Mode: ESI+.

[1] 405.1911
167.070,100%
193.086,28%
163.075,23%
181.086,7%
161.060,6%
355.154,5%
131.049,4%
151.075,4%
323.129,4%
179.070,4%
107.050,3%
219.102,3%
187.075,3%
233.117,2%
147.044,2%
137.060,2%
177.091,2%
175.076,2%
Composition C22H29O7+; not identified further. It comes off at 4.2 min.
Annotated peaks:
  131.049 = C9H7O+
  161.060 = C10H9O2+
  163.075 = C10H11O2+
  167.070 = C9H11O3+
  181.086 = C10H13O3+
  193.086 = C11H13O3+
  355.154 = C21H23O5+ loss of CH6O2

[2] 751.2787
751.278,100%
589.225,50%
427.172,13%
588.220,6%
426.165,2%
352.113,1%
Likely formula C34H48O17 ([M+Na]+, ion C34H48NaO17+). It comes off at 4.4 min.
Annotated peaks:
  427.172 = C22H28NaO7+
  588.220 = C28H37NaO12+•
  589.225 = C28H38NaO12+ loss of C6H10O5
  751.278 = precursor
Possible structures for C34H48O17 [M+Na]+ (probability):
  COc1cc(CC2COCC2Cc2cc(OC)c(OC3OC(CO)C(O)C(O)C3O)c(OC)c2)cc(OC)c1OC1OC(CO)C(O)C(O)C1O (in silico), p=0.15
  COc1cc(CC2C(O)CCC2c2cc(OC)c(OC3OC(CO)C(O)C(O)C3O)c(OC)c2)cc(OC)c1OC1OC(CO)C(O)C(O)C1O (in silico), p=0.03
  none of these, p=0.82

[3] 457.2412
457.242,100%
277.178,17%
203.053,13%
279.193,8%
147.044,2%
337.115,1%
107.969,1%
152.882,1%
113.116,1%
Likely formula C21H38O9 ([M+Na]+, ion C21H38NaO9+). It comes off at 4.2 min.
Annotated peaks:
  147.044 = C9H7O2+
  203.053 = C6H12NaO6+
  277.178 = C15H26NaO3+ loss of C6H12O6
  279.193 = C15H28NaO3+ loss of C6H10O6
  457.242 = precursor

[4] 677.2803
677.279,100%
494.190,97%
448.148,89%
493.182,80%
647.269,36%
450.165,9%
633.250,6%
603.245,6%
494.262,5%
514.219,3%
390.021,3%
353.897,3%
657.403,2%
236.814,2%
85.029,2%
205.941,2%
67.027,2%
Not annotated. It comes off at 4.3 min.

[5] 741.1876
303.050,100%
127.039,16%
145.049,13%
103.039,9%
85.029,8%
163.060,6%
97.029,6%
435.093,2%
Composition C32H37O20+; not identified further. Class: Flavonoids. It comes off at 4.5 min.
Annotated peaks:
  85.029 = C4H5O2+
  97.029 = C5H5O2+
  103.039 = C4H7O3+
  127.039 = C6H7O3+
  145.049 = C6H9O4+
  163.060 = C6H11O5+
  303.050 = C15H11O7+

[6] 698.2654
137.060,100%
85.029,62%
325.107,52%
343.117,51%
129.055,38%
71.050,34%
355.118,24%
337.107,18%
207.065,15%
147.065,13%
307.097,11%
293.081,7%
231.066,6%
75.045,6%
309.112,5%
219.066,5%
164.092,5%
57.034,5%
Likely formula C32H40O16 ([M+NH4]+, ion C32H44NO16+). It comes off at 4.4 min.
Annotated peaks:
  57.034 = C3H5O+
  71.050 = C4H7O+
  75.045 = C3H7O2+
  85.029 = C4H5O2+
  129.055 = C6H9O3+
  137.060 = C8H9O2+
  147.065 = C6H11O4+
  164.092 = C6H14NO4+
  207.065 = C11H11O4+
  219.066 = C12H11O4+
  231.066 = C13H11O4+
  293.081 = C18H13O4+
  307.097 = C19H15O4+
  309.112 = C19H17O4+
  325.107 = C19H17O5+
  337.107 = C20H17O5+
  343.117 = C19H19O6+
  355.118 = C20H19O6+

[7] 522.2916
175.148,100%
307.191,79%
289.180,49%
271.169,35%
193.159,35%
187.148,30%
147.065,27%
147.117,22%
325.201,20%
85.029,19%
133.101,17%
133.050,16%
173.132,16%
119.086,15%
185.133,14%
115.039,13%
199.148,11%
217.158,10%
Likely formula C24H40O11 ([M+NH4]+, ion C24H44NO11+). It comes off at 4.1 min.
Annotated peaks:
  85.029 = C4H5O2+
  115.039 = C5H7O3+
  119.086 = C9H11+
  133.050 = C5H9O4+
  133.101 = C10H13+
  147.065 = C6H11O4+
  147.117 = C11H15+
  173.132 = C13H17+
  175.148 = C13H19+
  185.133 = C14H17+
  187.148 = C14H19+
  193.159 = C13H21O+
  199.148 = C15H19+
  217.158 = C15H21O+
  271.169 = C18H23O2+
  325.201 = C18H29O5+ loss of C6H15NO6

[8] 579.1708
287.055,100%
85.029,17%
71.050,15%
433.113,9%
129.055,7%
[M+H]+, C27H30O14, CC1OC(Oc2cc(O)c3c(=O)c(OC4OC(C)C(O)C(O)C4O)c(-c4ccc(O)cc4)oc3c2)C(O)C(O)C1O, Kaempferitrin [level 2] No standard was run, so an isomer is possible. (Phenylpropanoids and polyketides > Flavonoids). It comes off at 4.4 min.
Annotated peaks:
  71.050 = C4H7O+
  85.029 = C4H5O2+
  129.055 = C6H9O3+
  287.055 = C15H11O6+
  433.113 = C21H21O10+ loss of C6H10O4

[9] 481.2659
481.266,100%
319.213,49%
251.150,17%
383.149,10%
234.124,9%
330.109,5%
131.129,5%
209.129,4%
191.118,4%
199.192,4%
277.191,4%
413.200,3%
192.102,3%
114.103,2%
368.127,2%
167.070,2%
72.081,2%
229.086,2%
Likely formula C23H36N4O7 ([M+H]+, ion C23H37N4O7+). It comes off at 4.2 min.
Annotated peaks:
  114.103 = C5H12N3+
  131.129 = C5H15N4+
  191.118 = C11H15N2O+
  192.102 = C11H14NO2+
  199.192 = C10H23N4+
  209.129 = C11H17N2O2+
  234.124 = C12H16N3O2+
  277.191 = C16H25N2O2+
  319.213 = C17H27N4O2+ loss of C6H10O5
  481.266 = precursor

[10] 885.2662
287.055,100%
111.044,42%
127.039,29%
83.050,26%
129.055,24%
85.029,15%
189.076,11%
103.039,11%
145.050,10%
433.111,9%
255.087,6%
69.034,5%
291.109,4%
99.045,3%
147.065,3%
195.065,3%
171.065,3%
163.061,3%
Composition C39H49O23+; not identified further. It comes off at 4.4 min.
Annotated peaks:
  69.034 = C4H5O+
  83.050 = C5H7O+
  85.029 = C4H5O2+
  103.039 = C4H7O3+
  111.044 = C6H7O2+
  127.039 = C6H7O3+
  129.055 = C6H9O3+
  145.050 = C6H9O4+
  189.076 = C8H13O5+
  255.087 = C12H15O6+
  287.055 = C15H11O6+

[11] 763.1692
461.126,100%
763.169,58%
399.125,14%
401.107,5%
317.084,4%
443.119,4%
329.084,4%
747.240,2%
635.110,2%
Likely formula C32H36O20 ([M+Na]+, ion C32H36NaO20+). Class: Flavonoids. It comes off at 4.5 min.
Annotated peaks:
  399.125 = C16H24NaO10+
  401.107 = C15H22NaO11+
  461.126 = C17H26NaO13+
  763.169 = precursor
Possible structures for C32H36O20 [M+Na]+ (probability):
  CC(O)(CC(=O)O)CC(=O)OCC1OC(Oc2c(-c3ccc(O)c(O)c3)oc3cc(O)cc(O)c3c2=O)C(OC2OCC(O)(CO)C2O)C(O)C1O (in silico), p=0.10
  none of these, p=0.90

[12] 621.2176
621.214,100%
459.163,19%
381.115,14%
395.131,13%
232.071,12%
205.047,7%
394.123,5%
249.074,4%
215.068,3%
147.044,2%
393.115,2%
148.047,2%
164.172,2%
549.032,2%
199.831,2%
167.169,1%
Likely formula C28H38O14 ([M+Na]+, ion C28H38NaO14+). Class: Lignan glycosides. It comes off at 4.2 min.
Annotated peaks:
  147.044 = C9H7O2+
  205.047 = C9H10NaO4+
  215.068 = C11H12NaO3+
  232.071 = C11H13NaO4+•
  249.074 = C11H14NaO5+
  381.115 = C16H22NaO9+
  394.123 = C17H23NaO9+•
  395.131 = C17H24NaO9+
  459.163 = C22H28NaO9+ loss of C6H10O5
  621.214 = precursor
Possible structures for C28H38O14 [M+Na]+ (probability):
  COc1cc(C=CCO)cc(OC)c1OC(CO)C(O)c1cc(OC)c(OC2OC(CO)C(O)C(O)C2O)c(OC)c1, p=0.44
  COc1cc(C(O)C(COC2OC(CO)C(O)C(O)C2O)Oc2c(OC)cc(CC=CO)cc2OC)cc(OC)c1O, p=0.04
  COc1cc(OC(CO)C(O)c2cc(OC)c(OC3OC(CO)C(O)C(O)C3O)c(OC)c2)c(OC)cc1C=CCO, p=0.04
  none of these, p=0.48

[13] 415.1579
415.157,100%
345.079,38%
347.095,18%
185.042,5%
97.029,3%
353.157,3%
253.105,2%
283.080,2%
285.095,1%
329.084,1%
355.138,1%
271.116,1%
Likely formula C17H28O10 ([M+Na]+, ion C17H28NaO10+). Class: Saccharolipids. It comes off at 4.1 min.
Annotated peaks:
  97.029 = C5H5O2+
  185.042 = C6H10NaO5+
  253.105 = C11H18NaO5+ loss of C6H10O5
  283.080 = C11H16NaO7+ loss of C6H12O3
  345.079 = C12H18NaO10+ loss of C5H10
  347.095 = C12H20NaO10+ loss of C5H8
  353.157 = C16H26NaO7+ loss of CH2O3
  415.157 = precursor
Possible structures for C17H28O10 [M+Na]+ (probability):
  C=CC(C)(C)OC1OC(COC(=O)CC(C)(O)CC(=O)O)C(O)C(O)C1O (in silico), p=0.14
  CC(C)=CCOC1OC(COC(=O)CC(C)(O)CC(=O)O)C(O)C(O)C1O (in silico), p=0.03
  none of these, p=0.83

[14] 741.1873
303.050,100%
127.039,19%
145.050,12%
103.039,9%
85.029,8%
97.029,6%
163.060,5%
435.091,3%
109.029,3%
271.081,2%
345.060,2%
Composition C32H37O20+; not identified further. Class: Flavonoids. It comes off at 4.5 min.
Annotated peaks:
  85.029 = C4H5O2+
  97.029 = C5H5O2+
  103.039 = C4H7O3+
  127.039 = C6H7O3+
  145.050 = C6H9O4+
  163.060 = C6H11O5+
  303.050 = C15H11O7+

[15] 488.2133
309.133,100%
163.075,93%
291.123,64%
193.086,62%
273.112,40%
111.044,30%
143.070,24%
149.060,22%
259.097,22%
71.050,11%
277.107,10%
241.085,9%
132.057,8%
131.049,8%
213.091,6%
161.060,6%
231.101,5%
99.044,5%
Likely formula C22H30O11 ([M+NH4]+, ion C22H34NO11+). It comes off at 4.3 min.
Annotated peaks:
  71.050 = C4H7O+
  99.044 = C5H7O2+
  111.044 = C6H7O2+
  131.049 = C9H7O+
  143.070 = C7H11O3+
  149.060 = C9H9O2+
  161.060 = C10H9O2+
  163.075 = C10H11O2+
  193.086 = C11H13O3+
  213.091 = C14H13O2+
  231.101 = C14H15O3+
  241.085 = C15H13O3+
  259.097 = C15H15O4+
  277.107 = C15H17O5+
  291.123 = C16H19O5+ loss of C6H15NO6
  309.133 = C16H21O6+ loss of C6H13NO5

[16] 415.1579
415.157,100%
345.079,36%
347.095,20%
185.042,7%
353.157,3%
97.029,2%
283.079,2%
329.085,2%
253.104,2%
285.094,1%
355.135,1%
Likely formula C17H28O10 ([M+Na]+, ion C17H28NaO10+). Class: Saccharolipids. It comes off at 4.0 min.
Annotated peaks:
  97.029 = C5H5O2+
  185.042 = C6H10NaO5+
  253.104 = C11H18NaO5+ loss of C6H10O5
  283.079 = C11H16NaO7+ loss of C6H12O3
  329.085 = C12H18NaO9+ loss of C5H10O
  345.079 = C12H18NaO10+ loss of C5H10
  347.095 = C12H20NaO10+ loss of C5H8
  353.157 = C16H26NaO7+ loss of CH2O3
  415.157 = precursor
Possible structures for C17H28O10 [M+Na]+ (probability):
  C=CC(C)(C)OC1OC(COC(=O)CC(C)(O)CC(=O)O)C(O)C(O)C1O (in silico), p=0.14
  CC(C)=CCOC1OC(COC(=O)CC(C)(O)CC(=O)O)C(O)C(O)C1O (in silico), p=0.03
  none of these, p=0.83

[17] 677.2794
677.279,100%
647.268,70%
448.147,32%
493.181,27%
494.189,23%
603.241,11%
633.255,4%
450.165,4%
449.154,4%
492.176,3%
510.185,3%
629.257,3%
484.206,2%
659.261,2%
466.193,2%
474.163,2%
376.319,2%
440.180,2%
Not annotated. It comes off at 4.4 min.

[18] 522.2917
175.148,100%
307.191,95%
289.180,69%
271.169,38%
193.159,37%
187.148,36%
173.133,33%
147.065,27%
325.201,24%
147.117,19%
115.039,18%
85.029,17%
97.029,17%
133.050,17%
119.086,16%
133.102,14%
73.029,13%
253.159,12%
Likely formula C24H40O11 ([M+NH4]+, ion C24H44NO11+). It comes off at 4.1 min.
Annotated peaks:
  73.029 = C3H5O2+
  85.029 = C4H5O2+
  97.029 = C5H5O2+
  115.039 = C5H7O3+
  119.086 = C9H11+
  133.050 = C5H9O4+
  133.102 = C10H13+
  147.065 = C6H11O4+
  147.117 = C11H15+
  173.133 = C13H17+
  175.148 = C13H19+
  187.148 = C14H19+
  193.159 = C13H21O+
  253.159 = C18H21O+
  271.169 = C18H23O2+
  325.201 = C18H29O5+ loss of C6H15NO6

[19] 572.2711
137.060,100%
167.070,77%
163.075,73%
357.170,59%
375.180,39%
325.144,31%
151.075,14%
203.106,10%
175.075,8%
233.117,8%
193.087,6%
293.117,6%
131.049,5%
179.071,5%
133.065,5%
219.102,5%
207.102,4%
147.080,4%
Likely formula C27H38O12 ([M+NH4]+, ion C27H42NO12+). Class: Lignan glycosides. It comes off at 4.1 min.
Annotated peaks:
  131.049 = C9H7O+
  133.065 = C9H9O+
  137.060 = C8H9O2+
  151.075 = C9H11O2+
  163.075 = C10H11O2+
  167.070 = C9H11O3+
  175.075 = C11H11O2+
  179.071 = C10H11O3+
  203.106 = C13H15O2+
  207.102 = C12H15O3+
  219.102 = C13H15O3+
  233.117 = C14H17O3+
  293.117 = C19H17O3+
  375.180 = C21H27O6+ loss of C6H15NO6
Possible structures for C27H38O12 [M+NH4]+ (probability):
  COc1cc(CC(COC2OC(CO)C(O)C(O)C2O)C(CO)Cc2cc(OC)c(O)c(OC)c2)ccc1O (in silico), p=0.11
  COc1cc(CC(CO)C(COC2OC(CO)C(O)C(O)C2O)Cc2cc(OC)c(O)c(OC)c2)ccc1O (in silico), p=0.06
  none of these, p=0.83

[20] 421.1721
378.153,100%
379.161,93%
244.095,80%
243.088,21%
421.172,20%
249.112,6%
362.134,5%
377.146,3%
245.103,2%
Likely formula C19H24N4O7 ([M+H]+, ion C19H25N4O7+). It comes off at 4.0 min.
Annotated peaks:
  243.088 = C12H11N4O2+ loss of C7H14O5
  244.095 = C12H12N4O2+•
  249.112 = C14H17O4+ loss of C5H8N4O3
  362.134 = C17H20N3O6+ loss of C2H5NO
  378.153 = C17H22N4O6+•
  379.161 = C17H23N4O6+ loss of C2H2O
  421.172 = precursor
Possible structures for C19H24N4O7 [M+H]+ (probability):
  CC(=O)N1c2cc(C)c(C)cc2N(CC(O)C(O)C(O)CO)c2[nH]c(=O)[nH]c(=O)c21 (in silico), p=0.20
  none of these, p=0.80

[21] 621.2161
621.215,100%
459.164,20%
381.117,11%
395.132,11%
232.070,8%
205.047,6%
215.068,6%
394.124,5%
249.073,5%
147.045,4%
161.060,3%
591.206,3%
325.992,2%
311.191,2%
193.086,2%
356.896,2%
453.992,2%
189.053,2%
Likely formula C28H38O14 ([M+Na]+, ion C28H38NaO14+). Class: Lignan glycosides. It comes off at 4.2 min.
Annotated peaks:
  147.045 = C9H7O2+
  161.060 = C10H9O2+
  189.053 = C9H10NaO3+
  193.086 = C11H13O3+
  205.047 = C9H10NaO4+
  215.068 = C11H12NaO3+
  232.070 = C11H13NaO4+•
  249.073 = C11H14NaO5+
  381.117 = C18H21O9+
  394.124 = C17H23NaO9+•
  395.132 = C17H24NaO9+
  459.164 = C22H28NaO9+ loss of C6H10O5
  591.206 = C27H36NaO13+ loss of CH2O
  621.215 = precursor
Possible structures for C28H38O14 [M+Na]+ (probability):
  COc1cc(C=CCO)cc(OC)c1OC(CO)C(O)c1cc(OC)c(OC2OC(CO)C(O)C(O)C2O)c(OC)c1, p=0.44
  COc1cc(C(O)C(COC2OC(CO)C(O)C(O)C2O)Oc2c(OC)cc(CC=CO)cc2OC)cc(OC)c1O, p=0.04
  COc1cc(OC(CO)C(O)c2cc(OC)c(OC3OC(CO)C(O)C(O)C3O)c(OC)c2)c(OC)cc1C=CCO, p=0.04
  none of these, p=0.48

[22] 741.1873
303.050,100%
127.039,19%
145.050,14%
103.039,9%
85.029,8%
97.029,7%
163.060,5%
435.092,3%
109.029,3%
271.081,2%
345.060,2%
Likely formula C32H36O20 ([M+H]+, ion C32H37O20+). Class: Flavonoids. It comes off at 4.5 min.
Annotated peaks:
  85.029 = C4H5O2+
  97.029 = C5H5O2+
  103.039 = C4H7O3+
  127.039 = C6H7O3+
  145.050 = C6H9O4+
  163.060 = C6H11O5+
  303.050 = C15H11O7+

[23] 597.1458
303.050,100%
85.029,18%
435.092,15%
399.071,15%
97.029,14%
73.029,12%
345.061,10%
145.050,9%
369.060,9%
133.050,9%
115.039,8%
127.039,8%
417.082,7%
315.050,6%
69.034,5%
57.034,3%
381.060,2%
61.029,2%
Composition C26H29O16+; not identified further. Class: Flavonoids. It comes off at 4.4 min.
Annotated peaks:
  69.034 = C4H5O+
  73.029 = C3H5O2+
  85.029 = C4H5O2+
  97.029 = C5H5O2+
  115.039 = C5H7O3+
  127.039 = C6H7O3+
  133.050 = C5H9O4+
  145.050 = C6H9O4+
  303.050 = C15H11O7+
  315.050 = C16H11O7+
  345.061 = C17H13O8+
  369.060 = C19H13O8+
  399.071 = C20H15O9+ loss of C6H14O7
  417.082 = C20H17O10+ loss of C6H12O6
  435.092 = C20H19O11+ loss of C6H10O5

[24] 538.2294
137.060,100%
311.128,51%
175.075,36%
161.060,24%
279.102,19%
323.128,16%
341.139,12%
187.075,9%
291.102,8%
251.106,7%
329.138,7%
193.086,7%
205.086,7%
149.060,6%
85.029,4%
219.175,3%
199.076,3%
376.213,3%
C26H32O11, [M+NH4]+: Dehydrodiconiferyl alcohol 4-O-beta-D-glucopyranoside or an isomer (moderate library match). COc1cc(C2Oc3c(OC)cc(C=CCO)cc3C2CO)ccc1OC1OC(CO)C(O)C(O)C1O. Class: 2-arylbenzofuran flavonoids. It comes off at 4.4 min.
Annotated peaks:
  85.029 = C4H5O2+
  137.060 = C8H9O2+
  149.060 = C9H9O2+
  161.060 = C10H9O2+
  175.075 = C11H11O2+
  187.075 = C12H11O2+
  193.086 = C11H13O3+
  199.076 = C13H11O2+
  205.086 = C12H13O3+
  251.106 = C17H15O2+
  279.102 = C18H15O3+
  291.102 = C19H15O3+
  311.128 = C19H19O4+
  329.138 = C19H21O5+
  341.139 = C20H21O5+ loss of C6H15NO6

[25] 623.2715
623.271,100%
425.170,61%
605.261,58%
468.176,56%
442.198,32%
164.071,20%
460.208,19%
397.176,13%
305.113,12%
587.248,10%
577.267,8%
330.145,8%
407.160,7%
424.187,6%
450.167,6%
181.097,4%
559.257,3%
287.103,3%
Likely formula C32H38N4O9 ([M+H]+, ion C32H39N4O9+). It comes off at 4.5 min.
Annotated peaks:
  164.071 = C9H10NO2+
  181.097 = C9H13N2O2+
  287.103 = C15H15N2O4+
  305.113 = C15H17N2O5+
  330.145 = C17H20N3O4+
  397.176 = C22H25N2O5+
  407.160 = C23H23N2O5+
  424.187 = C23H26N3O5+ loss of C9H13NO4
  425.170 = C23H25N2O6+ loss of C9H14N2O3
  442.198 = C23H28N3O6+ loss of C9H11NO3
  460.208 = C23H30N3O7+ loss of C9H9NO2
  468.176 = C24H26N3O7+ loss of C8H13NO2
  559.257 = C31H35N4O6+ loss of CH2O2 + H2O
  577.267 = C31H37N4O7+ loss of CH2O2
  605.261 = C32H37N4O8+ loss of H2O
  623.271 = precursor

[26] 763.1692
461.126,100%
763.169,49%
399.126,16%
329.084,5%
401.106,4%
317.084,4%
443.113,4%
Likely formula C32H36O20 ([M+Na]+, ion C32H36NaO20+). Class: Flavonoids. It comes off at 4.4 min.
Annotated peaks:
  329.084 = C12H18NaO9+
  399.126 = C16H24NaO10+
  401.106 = C15H22NaO11+
  461.126 = C17H26NaO13+
  763.169 = precursor
Possible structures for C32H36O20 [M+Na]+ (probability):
  CC(O)(CC(=O)O)CC(=O)OCC1OC(Oc2c(-c3ccc(O)c(O)c3)oc3cc(O)cc(O)c3c2=O)C(OC2OCC(O)(CO)C2O)C(O)C1O (in silico), p=0.10
  none of these, p=0.90

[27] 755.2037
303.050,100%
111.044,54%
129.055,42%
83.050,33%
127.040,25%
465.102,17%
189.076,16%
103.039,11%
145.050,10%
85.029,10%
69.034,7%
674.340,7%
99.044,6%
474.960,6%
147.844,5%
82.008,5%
Likely formula C33H38O20 ([M+H]+, ion C33H39O20+). Class: Flavonoids. It comes off at 4.1 min.
Annotated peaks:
  69.034 = C4H5O+
  83.050 = C5H7O+
  85.029 = C4H5O2+
  99.044 = C5H7O2+
  103.039 = C4H7O3+
  111.044 = C6H7O2+
  127.040 = C6H7O3+
  129.055 = C6H9O3+
  145.050 = C6H9O4+
  189.076 = C8H13O5+
  303.050 = C15H11O7+
  465.102 = C21H21O12+

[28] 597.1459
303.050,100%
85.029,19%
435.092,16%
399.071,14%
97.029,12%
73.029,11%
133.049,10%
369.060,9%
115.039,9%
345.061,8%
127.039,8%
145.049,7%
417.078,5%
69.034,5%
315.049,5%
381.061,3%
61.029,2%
Composition C26H29O16+; not identified further. Class: Flavonoids. It comes off at 4.4 min.
Annotated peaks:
  69.034 = C4H5O+
  73.029 = C3H5O2+
  85.029 = C4H5O2+
  97.029 = C5H5O2+
  115.039 = C5H7O3+
  127.039 = C6H7O3+
  133.049 = C5H9O4+
  145.049 = C6H9O4+
  303.050 = C15H11O7+
  345.061 = C17H13O8+
  369.060 = C19H13O8+
  399.071 = C20H15O9+ loss of C6H14O7
  435.092 = C20H19O11+ loss of C6H10O5

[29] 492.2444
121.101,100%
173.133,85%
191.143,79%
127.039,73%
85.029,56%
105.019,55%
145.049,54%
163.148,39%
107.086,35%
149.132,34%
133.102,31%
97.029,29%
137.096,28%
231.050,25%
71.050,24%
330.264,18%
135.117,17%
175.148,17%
Likely formula C22H34O11 ([M+NH4]+, ion C22H38NO11+). It comes off at 4.2 min.
Annotated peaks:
  71.050 = C4H7O+
  85.029 = C4H5O2+
  97.029 = C5H5O2+
  105.019 = C3H5O4+
  107.086 = C8H11+
  121.101 = C9H13+
  127.039 = C6H7O3+
  133.102 = C10H13+
  135.117 = C10H15+
  137.096 = C9H13O+
  145.049 = C6H9O4+
  149.132 = C11H17+
  163.148 = C12H19+
  173.133 = C13H17+
  175.148 = C13H19+
  191.143 = C13H19O+
  231.050 = C9H11O7+
  330.264 = C18H36NO4+ loss of C4H2O7

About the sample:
Sample origin: Asplenium musifolium
Instrument: Orbitrap Fusion
Study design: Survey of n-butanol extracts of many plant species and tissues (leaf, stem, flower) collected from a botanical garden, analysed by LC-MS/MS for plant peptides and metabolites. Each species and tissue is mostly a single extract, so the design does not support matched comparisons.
Material: leaf
Setting: botanical garden, adult live plants
Study: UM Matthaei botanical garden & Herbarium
